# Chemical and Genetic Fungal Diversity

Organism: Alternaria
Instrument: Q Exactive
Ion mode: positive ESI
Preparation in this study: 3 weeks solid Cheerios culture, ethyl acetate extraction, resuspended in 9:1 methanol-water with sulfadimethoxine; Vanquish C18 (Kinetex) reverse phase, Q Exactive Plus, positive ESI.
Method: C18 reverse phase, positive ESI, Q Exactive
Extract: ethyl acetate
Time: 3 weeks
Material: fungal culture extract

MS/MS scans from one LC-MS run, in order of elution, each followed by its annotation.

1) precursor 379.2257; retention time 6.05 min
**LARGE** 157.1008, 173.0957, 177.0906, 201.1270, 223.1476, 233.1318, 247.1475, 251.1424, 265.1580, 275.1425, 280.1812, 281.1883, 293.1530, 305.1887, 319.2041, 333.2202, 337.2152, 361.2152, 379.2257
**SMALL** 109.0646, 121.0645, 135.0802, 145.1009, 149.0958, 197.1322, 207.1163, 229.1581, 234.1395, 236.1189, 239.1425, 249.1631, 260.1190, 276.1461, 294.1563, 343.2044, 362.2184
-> The ion is C25H31O3+.
Assigned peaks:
  379.2257 C25H31O3+ precursor
  361.2152 C25H29O2+ loss of H2O
  343.2044 C25H27O+ loss of 2 H2O
  337.2152 C23H29O2+ loss of C2H2O
  333.2202 C24H29O+ loss of CH2O2
  319.2041 C23H27O+ loss of C2H4O2
  305.1887 C22H25O+ loss of C3H6O2
  293.1530 C20H21O2+ loss of C5H10O
  280.1812 C20H24O+•
  275.1425 C20H19O+ loss of C5H12O2
  265.1580 C19H21O+ loss of C6H10O2
  260.1190 C19H16O+•
  251.1424 C18H19O+ loss of C7H12O2
  249.1631 C19H21+ loss of C6H10O3
  247.1475 C19H19+ loss of C6H12O3
  239.1425 C17H19O+ loss of C8H12O2
  236.1189 C17H16O+•
  234.1395 C18H18+•
  233.1318 C18H17+ loss of C7H14O3
  229.1581 C16H21O+ loss of C9H10O2
  223.1476 C17H19+ loss of C8H12O3
  207.1163 C16H15+ loss of C9H16O3
  201.1270 C14H17O+ loss of C11H14O2
  197.1322 C15H17+ loss of C10H14O3
  177.0906 C11H13O2+
  173.0957 C12H13O+
  157.1008 C12H13+
  149.0958 C10H13O+
  145.1009 C11H13+
  135.0802 C9H11O+
  121.0645 C8H9O+
  109.0646 C7H9O+

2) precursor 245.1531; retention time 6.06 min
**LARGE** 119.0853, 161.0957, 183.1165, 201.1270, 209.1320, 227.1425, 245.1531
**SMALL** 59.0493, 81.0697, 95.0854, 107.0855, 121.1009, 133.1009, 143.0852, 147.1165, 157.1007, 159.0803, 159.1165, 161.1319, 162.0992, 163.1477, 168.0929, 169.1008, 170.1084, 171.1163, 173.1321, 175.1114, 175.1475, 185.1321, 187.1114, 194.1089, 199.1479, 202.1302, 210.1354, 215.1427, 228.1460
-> The ion is C16H21O2+.
Assigned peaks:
  245.1531 C16H21O2+ precursor
  227.1425 C16H19O+ loss of H2O
  209.1320 C16H17+ loss of 2 H2O
  201.1270 C14H17O+ loss of C2H4O
  199.1479 C15H19+ loss of CH2O2
  187.1114 C13H15O+ loss of C3H6O
  185.1321 C14H17+ loss of C2H4O2
  183.1165 C14H15+ loss of C2H6O2
  175.1475 C13H19+ loss of C3H2O2
  175.1114 C12H15O+ loss of C4H6O
  173.1321 C13H17+ loss of C3H4O2
  171.1163 C13H15+ loss of C3H6O2
  169.1008 C13H13+ loss of C3H8O2
  161.1319 C12H17+ loss of C4H4O2
  161.0957 C11H13O+ loss of C5H8O
  159.1165 C12H15+ loss of C4H6O2
  157.1007 C12H13+ loss of C4H8O2
  147.1165 C11H15+ loss of C5H6O2
  143.0852 C11H11+ loss of C5H10O2
  133.1009 C10H13+ loss of C6H8O2
  121.1009 C9H13+ loss of C7H8O2
  119.0853 C9H11+ loss of C7H10O2
  59.0493 C3H7O+ loss of C13H14O

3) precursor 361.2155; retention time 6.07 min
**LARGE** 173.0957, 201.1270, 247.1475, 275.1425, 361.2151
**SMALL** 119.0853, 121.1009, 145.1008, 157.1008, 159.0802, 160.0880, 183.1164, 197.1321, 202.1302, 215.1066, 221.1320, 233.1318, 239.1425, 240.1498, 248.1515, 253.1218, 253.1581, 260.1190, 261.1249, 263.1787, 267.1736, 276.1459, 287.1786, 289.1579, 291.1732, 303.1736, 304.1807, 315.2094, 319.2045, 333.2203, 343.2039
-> The ion is C25H29O2+.
Assigned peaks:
  361.2151 C25H29O2+ precursor
  343.2039 C25H27O+ loss of H2O
  333.2203 C24H29O+ loss of CO
  319.2045 C23H27O+ loss of C2H2O
  315.2094 C24H27+ loss of CH2O2
  289.1579 C21H21O+ loss of C4H8O
  275.1425 C20H19O+ loss of C5H10O
  267.1736 C19H23O+ loss of C6H6O
  263.1787 C20H23+ loss of C5H6O2
  260.1190 C19H16O+•
  253.1581 C18H21O+ loss of C7H8O
  247.1475 C19H19+ loss of C6H10O2
  239.1425 C17H19O+ loss of C8H10O
  233.1318 C18H17+ loss of C7H12O2
  221.1320 C17H17+ loss of C8H12O2
  201.1270 C14H17O+ loss of C11H12O
  197.1321 C15H17+ loss of C10H12O2
  183.1164 C14H15+ loss of C11H14O2
  173.0957 C12H13O+ loss of C13H16O
  159.0802 C11H11O+
  157.1008 C12H13+
  145.1008 C11H13+
  121.1009 C9H13+

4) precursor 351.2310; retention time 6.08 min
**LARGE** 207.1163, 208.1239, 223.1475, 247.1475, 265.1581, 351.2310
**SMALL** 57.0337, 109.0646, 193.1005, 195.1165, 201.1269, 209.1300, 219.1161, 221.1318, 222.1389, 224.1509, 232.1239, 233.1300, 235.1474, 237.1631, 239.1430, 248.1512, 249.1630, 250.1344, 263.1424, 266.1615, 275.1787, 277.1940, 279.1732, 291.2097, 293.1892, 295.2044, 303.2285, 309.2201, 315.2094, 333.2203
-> The ion is C24H31O2+.
Assigned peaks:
  351.2310 C24H31O2+ precursor
  333.2203 C24H29O+ loss of H2O
  309.2201 C22H29O+ loss of C2H2O
  293.1892 C21H25O+ loss of C3H6O
  291.2097 C22H27+ loss of C2H4O2
  265.1581 C19H21O+ loss of C5H10O
  247.1475 C19H19+ loss of C5H12O2
  237.1631 C18H21+ loss of C6H10O2
  235.1474 C18H19+ loss of C6H12O2
  223.1475 C17H19+ loss of C7H12O2
  221.1318 C17H17+ loss of C7H14O2
  208.1239 C16H16+•
  207.1163 C16H15+ loss of C8H16O2
  201.1269 C14H17O+ loss of C10H14O
  57.0337 C3H5O+

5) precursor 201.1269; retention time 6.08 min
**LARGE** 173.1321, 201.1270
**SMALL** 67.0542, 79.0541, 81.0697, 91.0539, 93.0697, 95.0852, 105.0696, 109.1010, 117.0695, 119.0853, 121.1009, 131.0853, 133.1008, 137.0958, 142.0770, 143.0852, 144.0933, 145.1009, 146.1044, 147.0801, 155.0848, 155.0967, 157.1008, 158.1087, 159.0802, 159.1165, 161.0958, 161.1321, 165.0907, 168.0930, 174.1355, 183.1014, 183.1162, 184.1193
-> The ion is C14H17O+. May be an in-source fragment of 1.
Assigned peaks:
  201.1270 C14H17O+ precursor
  183.1162 C14H15+ loss of H2O
  173.1321 C13H17+ loss of CO
  161.0958 C11H13O+ loss of C3H4
  159.1165 C12H15+ loss of C2H2O
  159.0802 C11H11O+ loss of C3H6
  158.1087 C12H14+•
  157.1008 C12H13+ loss of C2H4O
  155.0848 C12H11+ loss of C2H6O
  147.0801 C10H11O+ loss of C4H6
  145.1009 C11H13+ loss of C3H4O
  143.0852 C11H11+ loss of C3H6O
  137.0958 C9H13O+ loss of C5H4
  131.0853 C10H11+ loss of C4H6O
  121.1009 C9H13+ loss of C5H4O
  119.0853 C9H11+ loss of C5H6O
  117.0695 C9H9+ loss of C5H8O
  105.0696 C8H9+ loss of C6H8O
  93.0697 C7H9+ loss of C7H8O
  79.0541 C6H7+ loss of C8H10O

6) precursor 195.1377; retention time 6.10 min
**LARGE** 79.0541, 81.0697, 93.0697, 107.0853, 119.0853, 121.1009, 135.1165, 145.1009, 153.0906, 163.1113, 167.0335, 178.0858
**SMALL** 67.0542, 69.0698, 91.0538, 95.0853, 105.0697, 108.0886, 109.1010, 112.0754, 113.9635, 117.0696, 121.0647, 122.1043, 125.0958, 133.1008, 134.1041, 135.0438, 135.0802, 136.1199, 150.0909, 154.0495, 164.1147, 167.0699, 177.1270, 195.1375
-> The ion is C12H19O2+.
Assigned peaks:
  195.1375 C12H19O2+ precursor
  177.1270 C12H17O+ loss of H2O
  163.1113 C11H15O+ loss of CH4O
  153.0906 C9H13O2+ loss of C3H6
  145.1009 C11H13+ loss of CH6O2
  135.1165 C10H15+ loss of C2H4O2
  135.0802 C9H11O+ loss of C3H8O
  125.0958 C8H13O+ loss of C4H6O
  121.1009 C9H13+ loss of C3H6O2
  121.0647 C8H9O+ loss of C4H10O
  119.0853 C9H11+ loss of C3H8O2
  109.1010 C8H13+ loss of C4H6O2
  107.0853 C8H11+ loss of C4H8O2
  95.0853 C7H11+ loss of C5H8O2
  93.0697 C7H9+ loss of C5H10O2
  81.0697 C6H9+ loss of C6H10O2
  79.0541 C6H7+ loss of C6H12O2
  67.0542 C5H7+ loss of C7H12O2

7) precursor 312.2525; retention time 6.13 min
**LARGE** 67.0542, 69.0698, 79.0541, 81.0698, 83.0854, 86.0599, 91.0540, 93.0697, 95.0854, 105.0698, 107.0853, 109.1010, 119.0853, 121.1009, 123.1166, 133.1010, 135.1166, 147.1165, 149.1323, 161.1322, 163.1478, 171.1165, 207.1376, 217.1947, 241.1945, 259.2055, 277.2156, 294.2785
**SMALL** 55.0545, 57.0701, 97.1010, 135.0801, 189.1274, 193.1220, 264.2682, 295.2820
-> The ion is C18H34NO3+.
Assigned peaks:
  277.2156 C18H29O2+ loss of H2O + NH3
  259.2055 C18H27O+ loss of 2 H2O + NH3
  241.1945 C18H25+ loss of H9NO3
  217.1947 C16H25+ loss of C2H9NO3
  171.1165 C13H15+ loss of C5H19NO3
  163.1478 C12H19+ loss of C6H15NO3
  161.1322 C12H17+ loss of C6H17NO3
  149.1323 C11H17+ loss of C7H17NO3
  147.1165 C11H15+ loss of C7H19NO3
  135.1166 C10H15+ loss of C8H19NO3
  135.0801 C9H11O+ loss of C9H23NO2
  133.1010 C10H13+ loss of C8H21NO3
  123.1166 C9H15+ loss of C9H19NO3
  121.1009 C9H13+ loss of C9H21NO3
  119.0853 C9H11+ loss of C9H23NO3
  109.1010 C8H13+
  107.0853 C8H11+
  105.0698 C8H9+
  97.1010 C7H13+
  95.0854 C7H11+
  93.0697 C7H9+
  91.0540 C7H7+
  83.0854 C6H11+
  81.0698 C6H9+
  79.0541 C6H7+
  69.0698 C5H9+
  67.0542 C5H7+
  57.0701 C4H9+
  55.0545 C4H7+

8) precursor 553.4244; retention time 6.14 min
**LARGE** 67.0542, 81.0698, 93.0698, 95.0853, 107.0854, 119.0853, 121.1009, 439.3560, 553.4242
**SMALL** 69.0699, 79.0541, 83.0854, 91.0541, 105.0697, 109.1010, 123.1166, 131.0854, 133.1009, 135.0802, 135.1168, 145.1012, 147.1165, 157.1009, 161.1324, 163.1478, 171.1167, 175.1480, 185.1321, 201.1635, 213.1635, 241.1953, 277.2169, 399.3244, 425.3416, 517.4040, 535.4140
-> The ion is C36H57O4+.
Assigned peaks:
  553.4242 C36H57O4+ precursor
  535.4140 C36H55O3+ loss of H2O
  517.4040 C36H53O2+ loss of 2 H2O
  439.3560 C30H47O2+ loss of C6H10O2
  425.3416 C29H45O2+ loss of C7H12O2
  399.3244 C27H43O2+ loss of C9H14O2
  241.1953 C18H25+
  213.1635 C16H21+
  201.1635 C15H21+
  185.1321 C14H17+
  175.1480 C13H19+
  171.1167 C13H15+
  163.1478 C12H19+
  161.1324 C12H17+
  157.1009 C12H13+
  147.1165 C11H15+
  145.1012 C11H13+
  135.1168 C10H15+
  135.0802 C9H11O+
  133.1009 C10H13+
  131.0854 C10H11+
  123.1166 C9H15+
  121.1009 C9H13+
  119.0853 C9H11+
  109.1010 C8H13+
  107.0854 C8H11+
  105.0697 C8H9+
  95.0853 C7H11+
  93.0698 C7H9+
  91.0541 C7H7+
  83.0854 C6H11+
  81.0698 C6H9+
  79.0541 C6H7+
  69.0699 C5H9+
  67.0542 C5H7+

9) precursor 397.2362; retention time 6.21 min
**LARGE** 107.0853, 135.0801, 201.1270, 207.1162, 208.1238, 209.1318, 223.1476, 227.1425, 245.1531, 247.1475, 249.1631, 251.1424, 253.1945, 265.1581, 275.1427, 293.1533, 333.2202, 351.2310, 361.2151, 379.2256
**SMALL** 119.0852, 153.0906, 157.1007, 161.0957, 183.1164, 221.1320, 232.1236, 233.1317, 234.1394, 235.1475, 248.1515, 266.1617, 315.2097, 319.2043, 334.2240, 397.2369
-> The ion is C25H33O4+.
Assigned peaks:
  397.2369 C25H33O4+ precursor
  379.2256 C25H31O3+ loss of H2O
  361.2151 C25H29O2+ loss of 2 H2O
  351.2310 C24H31O2+ loss of CH2O2
  333.2202 C24H29O+ loss of CH2O2 + H2O
  319.2043 C23H27O+ loss of C2H6O3
  315.2097 C24H27+ loss of CH6O4
  293.1533 C20H21O2+ loss of C5H12O2
  265.1581 C19H21O+ loss of C6H12O3
  253.1945 C19H25+ loss of C6H8O4
  251.1424 C18H19O+ loss of C7H14O3
  249.1631 C19H21+ loss of C6H12O4
  247.1475 C19H19+ loss of C6H14O4
  245.1531 C16H21O2+ loss of C9H12O2
  235.1475 C18H19+ loss of C7H14O4
  234.1394 C18H18+•
  233.1317 C18H17+ loss of C7H16O4
  227.1425 C16H19O+ loss of C9H14O3
  223.1476 C17H19+ loss of C8H14O4
  221.1320 C17H17+ loss of C8H16O4
  209.1318 C16H17+ loss of C9H16O4
  208.1238 C16H16+•
  207.1162 C16H15+ loss of C9H18O4
  201.1270 C14H17O+ loss of C11H16O3
  183.1164 C14H15+
  161.0957 C11H13O+
  157.1007 C12H13+
  153.0906 C9H13O2+
  135.0801 C9H11O+
  119.0852 C9H11+
  107.0853 C8H11+

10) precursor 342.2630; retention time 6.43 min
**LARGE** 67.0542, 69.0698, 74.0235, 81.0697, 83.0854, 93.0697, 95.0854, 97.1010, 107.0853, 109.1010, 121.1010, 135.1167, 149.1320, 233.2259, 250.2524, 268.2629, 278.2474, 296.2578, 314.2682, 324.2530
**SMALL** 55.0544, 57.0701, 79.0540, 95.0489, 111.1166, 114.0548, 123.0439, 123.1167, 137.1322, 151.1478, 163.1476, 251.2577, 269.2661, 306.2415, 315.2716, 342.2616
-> The ion is C19H36NO4+.
Assigned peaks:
  342.2616 C19H36NO4+ precursor
  324.2530 C19H34NO3+ loss of H2O
  314.2682 C18H36NO3+ loss of CO
  306.2415 C19H32NO2+ loss of 2 H2O
  296.2578 C18H34NO2+ loss of CH2O2
  278.2474 C18H32NO+ loss of CH2O2 + H2O
  268.2629 C17H34NO+ loss of C2H2O3
  250.2524 C17H32N+ loss of C2H4O4
  233.2259 C17H29+ loss of C2H7NO4
  163.1476 C12H19+ loss of C7H17NO4
  151.1478 C11H19+ loss of C8H17NO4
  149.1320 C11H17+ loss of C8H19NO4
  137.1322 C10H17+
  135.1167 C10H15+
  123.1167 C9H15+
  123.0439 C7H7O2+
  121.1010 C9H13+
  114.0548 C5H8NO2+
  111.1166 C8H15+
  109.1010 C8H13+
  107.0853 C8H11+
  97.1010 C7H13+
  95.0854 C7H11+
  95.0489 C6H7O+
  93.0697 C7H9+
  83.0854 C6H11+
  81.0697 C6H9+
  79.0540 C6H7+
  74.0235 C2H4NO2+
  69.0698 C5H9+
  67.0542 C5H7+
  57.0701 C4H9+
  55.0544 C4H7+

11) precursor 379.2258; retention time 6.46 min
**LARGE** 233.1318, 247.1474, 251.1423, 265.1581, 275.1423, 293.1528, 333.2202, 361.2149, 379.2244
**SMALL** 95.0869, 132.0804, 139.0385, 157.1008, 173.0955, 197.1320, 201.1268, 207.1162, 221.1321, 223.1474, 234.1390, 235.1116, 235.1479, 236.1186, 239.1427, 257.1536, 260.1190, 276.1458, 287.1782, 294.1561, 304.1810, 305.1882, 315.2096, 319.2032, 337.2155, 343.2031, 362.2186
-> The ion is C25H31O3+.
Assigned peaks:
  379.2244 C25H31O3+ precursor
  361.2149 C25H29O2+ loss of H2O
  337.2155 C23H29O2+ loss of C2H2O
  333.2202 C24H29O+ loss of CH2O2
  315.2096 C24H27+ loss of CH2O2 + H2O
  293.1528 C20H21O2+ loss of C5H10O
  287.1782 C22H23+ loss of C3H8O3
  275.1423 C20H19O+ loss of C5H12O2
  265.1581 C19H21O+ loss of C6H10O2
  260.1190 C19H16O+•
  257.1536 C17H21O2+ loss of C8H10O
  251.1423 C18H19O+ loss of C7H12O2
  247.1474 C19H19+ loss of C6H12O3
  239.1427 C17H19O+ loss of C8H12O2
  235.1479 C18H19+ loss of C7H12O3
  235.1116 C17H15O+ loss of C8H16O2
  233.1318 C18H17+ loss of C7H14O3
  223.1474 C17H19+ loss of C8H12O3
  221.1321 C17H17+ loss of C8H14O3
  207.1162 C16H15+ loss of C9H16O3
  201.1268 C14H17O+ loss of C11H14O2
  197.1320 C15H17+ loss of C10H14O3
  173.0955 C12H13O+
  157.1008 C12H13+
  139.0385 C7H7O3+

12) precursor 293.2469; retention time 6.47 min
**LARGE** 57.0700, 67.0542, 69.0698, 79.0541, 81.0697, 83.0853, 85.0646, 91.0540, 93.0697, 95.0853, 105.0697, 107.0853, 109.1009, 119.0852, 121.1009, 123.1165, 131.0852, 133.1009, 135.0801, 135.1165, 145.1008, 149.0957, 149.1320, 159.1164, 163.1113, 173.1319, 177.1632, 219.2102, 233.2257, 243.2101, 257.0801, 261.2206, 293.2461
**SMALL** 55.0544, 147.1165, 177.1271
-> The ion is C19H33O2+. Likely class: Fatty Acyls.
Assigned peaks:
  293.2461 C19H33O2+ precursor
  261.2206 C18H29O+ loss of CH4O
  243.2101 C18H27+ loss of CH6O2
  233.2257 C17H29+ loss of C2H4O2
  219.2102 C16H27+ loss of C3H6O2
  177.1632 C13H21+ loss of C6H12O2
  177.1271 C12H17O+ loss of C7H16O
  163.1113 C11H15O+ loss of C8H18O
  159.1164 C12H15+ loss of C7H18O2
  149.1320 C11H17+ loss of C8H16O2
  149.0957 C10H13O+ loss of C9H20O
  147.1165 C11H15+ loss of C8H18O2
  145.1008 C11H13+ loss of C8H20O2
  135.1165 C10H15+ loss of C9H18O2
  135.0801 C9H11O+ loss of C10H22O
  133.1009 C10H13+ loss of C9H20O2
  131.0852 C10H11+ loss of C9H22O2
  123.1165 C9H15+ loss of C10H18O2
  121.1009 C9H13+ loss of C10H20O2
  119.0852 C9H11+ loss of C10H22O2
  109.1009 C8H13+ loss of C11H20O2
  107.0853 C8H11+ loss of C11H22O2
  105.0697 C8H9+ loss of C11H24O2
  95.0853 C7H11+ loss of C12H22O2
  93.0697 C7H9+
  91.0540 C7H7+
  85.0646 C5H9O+
  83.0853 C6H11+
  81.0697 C6H9+
  79.0541 C6H7+
  69.0698 C5H9+
  67.0542 C5H7+
  57.0700 C4H9+
  55.0544 C4H7+

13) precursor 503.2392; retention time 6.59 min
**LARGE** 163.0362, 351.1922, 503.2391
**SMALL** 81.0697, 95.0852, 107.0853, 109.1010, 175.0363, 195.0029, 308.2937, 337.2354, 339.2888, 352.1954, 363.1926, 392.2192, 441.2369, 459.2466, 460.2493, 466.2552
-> Likely formula C29H36O6 ([M+Na]+, ion C29H36NaO6+).
Assigned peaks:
  503.2391 C29H36NaO6+ precursor
  363.1926 C22H28NaO3+ loss of C7H8O3
  351.1922 C21H28NaO3+ loss of C8H8O3
  175.0363 C8H8NaO3+
  163.0362 C7H8NaO3+

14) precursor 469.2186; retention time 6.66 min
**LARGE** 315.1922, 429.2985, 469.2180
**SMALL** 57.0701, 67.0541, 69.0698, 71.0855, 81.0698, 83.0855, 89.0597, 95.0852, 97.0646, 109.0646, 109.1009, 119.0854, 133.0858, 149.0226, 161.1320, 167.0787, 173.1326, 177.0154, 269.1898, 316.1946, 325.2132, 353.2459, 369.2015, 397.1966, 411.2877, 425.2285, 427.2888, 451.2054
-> The ion is C25H34NaO7+. This ion alone may not settle the call.
Assigned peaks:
  469.2180 C25H34NaO7+ precursor
  425.2285 C24H34NaO5+ loss of CO2
  397.1966 C22H30NaO5+ loss of C3H4O2
  325.2132 C20H30NaO2+ loss of C5H4O5
  315.1922 C18H28NaO3+ loss of C7H6O4
  269.1898 C19H25O+
  177.0154 C7H6NaO4+
  173.1326 C13H17+
  161.1320 C12H17+
  149.0226 C8H5O3+
  119.0854 C9H11+
  109.1009 C8H13+
  109.0646 C7H9O+
  97.0646 C6H9O+
  95.0852 C7H11+
  83.0855 C6H11+
  81.0698 C6H9+
  71.0855 C5H11+
  69.0698 C5H9+
  67.0541 C5H7+
  57.0701 C4H9+

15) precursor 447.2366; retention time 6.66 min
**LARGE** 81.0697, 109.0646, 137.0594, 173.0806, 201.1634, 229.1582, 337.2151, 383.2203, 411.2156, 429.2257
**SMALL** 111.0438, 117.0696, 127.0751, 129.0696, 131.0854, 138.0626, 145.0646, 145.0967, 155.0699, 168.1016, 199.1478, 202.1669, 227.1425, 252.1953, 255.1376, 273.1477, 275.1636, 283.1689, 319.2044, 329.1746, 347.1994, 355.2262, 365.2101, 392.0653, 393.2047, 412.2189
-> The ion is C25H35O7+.
Assigned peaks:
  429.2257 C25H33O6+ loss of H2O
  411.2156 C25H31O5+ loss of 2 H2O
  393.2047 C25H29O4+ loss of 3 H2O
  383.2203 C24H31O4+ loss of CH2O2 + H2O
  365.2101 C24H29O3+ loss of CH6O4
  355.2262 C23H31O3+ loss of C2H4O4
  347.1994 C24H27O2+ loss of CH8O5
  337.2151 C23H29O2+ loss of C2H6O5
  329.1746 C20H25O4+ loss of C5H10O3
  319.2044 C23H27O+ loss of C2H8O6
  283.1689 C19H23O2+ loss of C6H12O5
  275.1636 C17H23O3+ loss of C8H12O4
  273.1477 C17H21O3+ loss of C8H14O4
  255.1376 C17H19O2+ loss of C8H16O5
  229.1582 C16H21O+
  227.1425 C16H19O+
  201.1634 C15H21+
  199.1478 C15H19+
  173.0806 C8H13O4+
  155.0699 C8H11O3+
  145.0646 C10H9O+
  137.0594 C8H9O2+
  131.0854 C10H11+
  129.0696 C10H9+
  127.0751 C7H11O2+
  117.0696 C9H9+
  111.0438 C6H7O2+
  109.0646 C7H9O+
  81.0697 C6H9+

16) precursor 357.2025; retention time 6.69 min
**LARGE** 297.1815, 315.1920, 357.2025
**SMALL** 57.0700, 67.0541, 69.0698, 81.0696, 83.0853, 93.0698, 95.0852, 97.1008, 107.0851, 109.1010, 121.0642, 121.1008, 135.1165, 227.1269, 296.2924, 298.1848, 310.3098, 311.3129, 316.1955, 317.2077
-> Likely formula C20H30O4 ([M+Na]+, ion C20H30NaO4+).
Assigned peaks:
  357.2025 C20H30NaO4+ precursor
  315.1920 C18H28NaO3+ loss of C2H2O
  297.1815 C18H26NaO2+ loss of C2H4O2

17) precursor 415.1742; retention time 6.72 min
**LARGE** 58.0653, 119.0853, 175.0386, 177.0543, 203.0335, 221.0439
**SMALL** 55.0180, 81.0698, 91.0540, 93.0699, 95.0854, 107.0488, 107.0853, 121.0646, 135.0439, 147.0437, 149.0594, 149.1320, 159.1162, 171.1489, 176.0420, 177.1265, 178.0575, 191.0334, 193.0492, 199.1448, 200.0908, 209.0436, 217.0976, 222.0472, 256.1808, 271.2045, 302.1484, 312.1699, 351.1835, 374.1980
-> The ion is C23H27O7+.
Assigned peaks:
  221.0439 C11H9O5+ loss of C12H18O2
  209.0436 C10H9O5+
  203.0335 C11H7O4+
  193.0492 C10H9O4+
  191.0334 C10H7O4+
  177.1265 C12H17O+
  177.0543 C10H9O3+
  175.0386 C10H7O3+
  149.1320 C11H17+
  149.0594 C9H9O2+
  121.0646 C8H9O+
  119.0853 C9H11+
  107.0488 C7H7O+

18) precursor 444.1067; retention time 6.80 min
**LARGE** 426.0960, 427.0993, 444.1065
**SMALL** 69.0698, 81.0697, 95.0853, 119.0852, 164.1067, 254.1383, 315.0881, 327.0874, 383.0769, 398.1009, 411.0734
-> Likely formula C25H17NO7 ([M+H]+, ion C25H18NO7+).
Candidates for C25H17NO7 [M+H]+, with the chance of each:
  COc1ccc2c3c(n(-c4ccc(O)c(C(=O)O)c4)c(=O)c2c1OC)-c1ccccc1C3=O, p=35%
  not listed, p=65%
Assigned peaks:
  444.1065 C25H18NO7+ precursor
  426.0960 C25H16NO6+ loss of H2O
